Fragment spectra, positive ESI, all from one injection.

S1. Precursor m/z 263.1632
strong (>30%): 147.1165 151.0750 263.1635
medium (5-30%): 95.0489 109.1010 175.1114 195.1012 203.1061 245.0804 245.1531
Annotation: The ion is C16H23O3+. (p = 1.00). Eluted at 248 s.
Fragment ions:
- m/z 263.1635 C16H23O3+ (precursor)
- m/z 245.1531 C16H21O2+
- m/z 203.1061 C13H15O2+
- m/z 195.1012 C11H15O3+
- m/z 175.1114 C12H15O+
- m/z 151.0750 C9H11O2+
- m/z 147.1165 C11H15+
- m/z 109.1010 C8H13+
- m/z 95.0489 C6H7O+

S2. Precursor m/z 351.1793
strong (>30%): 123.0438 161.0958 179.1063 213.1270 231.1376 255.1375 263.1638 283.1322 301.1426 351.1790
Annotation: The ion is C19H27O6+. (p = 0.99). Eluted at 248 s.
Fragment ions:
- m/z 351.1790 C19H27O6+ (precursor)
- m/z 301.1426 C18H21O4+
- m/z 283.1322 C18H19O3+
- m/z 263.1638 C16H23O3+
- m/z 255.1375 C17H19O2+
- m/z 231.1376 C15H19O2+
- m/z 213.1270 C15H17O+
- m/z 179.1063 C11H15O2+
- m/z 161.0958 C11H13O+
- m/z 123.0438 C7H7O2+

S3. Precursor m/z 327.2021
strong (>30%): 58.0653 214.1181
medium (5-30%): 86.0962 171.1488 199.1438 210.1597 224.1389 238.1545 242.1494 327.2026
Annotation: Likely formula C15H26N4O4 ([M+H]+, ion C15H27N4O4+). (p = 0.99). Eluted at 249 s.
Fragment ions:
- m/z 327.2026 C15H27N4O4+ (precursor)
- m/z 242.1494 C11H20N3O3+
- m/z 238.1545 C12H20N3O2+
- m/z 224.1389 C11H18N3O2+
- m/z 214.1181 C9H16N3O3+
- m/z 210.1597 C11H20N3O+
- m/z 199.1438 C10H19N2O2+
- m/z 171.1488 C9H19N2O+
- m/z 86.0962 C5H12N+
- m/z 58.0653 C3H8N+

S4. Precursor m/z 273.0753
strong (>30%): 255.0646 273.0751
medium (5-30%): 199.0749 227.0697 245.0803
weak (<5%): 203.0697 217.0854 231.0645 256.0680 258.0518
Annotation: The ion is C15H13O5+. (p = 1.00). Eluted at 249 s.
Fragment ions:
- m/z 273.0751 C15H13O5+ (precursor)
- m/z 255.0646 C15H11O4+
- m/z 245.0803 C14H13O4+
- m/z 231.0645 C13H11O4+
- m/z 227.0697 C14H11O3+
- m/z 217.0854 C13H13O3+
- m/z 203.0697 C12H11O3+
- m/z 199.0749 C13H11O2+

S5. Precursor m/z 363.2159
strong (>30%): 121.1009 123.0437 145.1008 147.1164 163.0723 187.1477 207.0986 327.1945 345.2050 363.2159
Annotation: The ion is C21H31O5+. (p = 1.00). Eluted at 250 s.
Fragment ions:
- m/z 363.2159 C21H31O5+ (precursor)
- m/z 345.2050 C21H29O4+
- m/z 327.1945 C21H27O3+
- m/z 187.1477 C14H19+
- m/z 147.1164 C11H15+
- m/z 145.1008 C11H13+
- m/z 123.0437 C7H7O2+
- m/z 121.1009 C9H13+

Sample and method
Species: Alternaria
Mass spectrometer: Q Exactive
Study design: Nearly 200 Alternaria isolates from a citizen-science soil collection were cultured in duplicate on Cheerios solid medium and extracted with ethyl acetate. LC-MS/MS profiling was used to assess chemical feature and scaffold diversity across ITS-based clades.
Material: fungal culture extract
Extract: ethyl acetate
Time: 3 weeks
Method: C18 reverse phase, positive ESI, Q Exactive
Data set: Chemical and Genetic Fungal Diversity
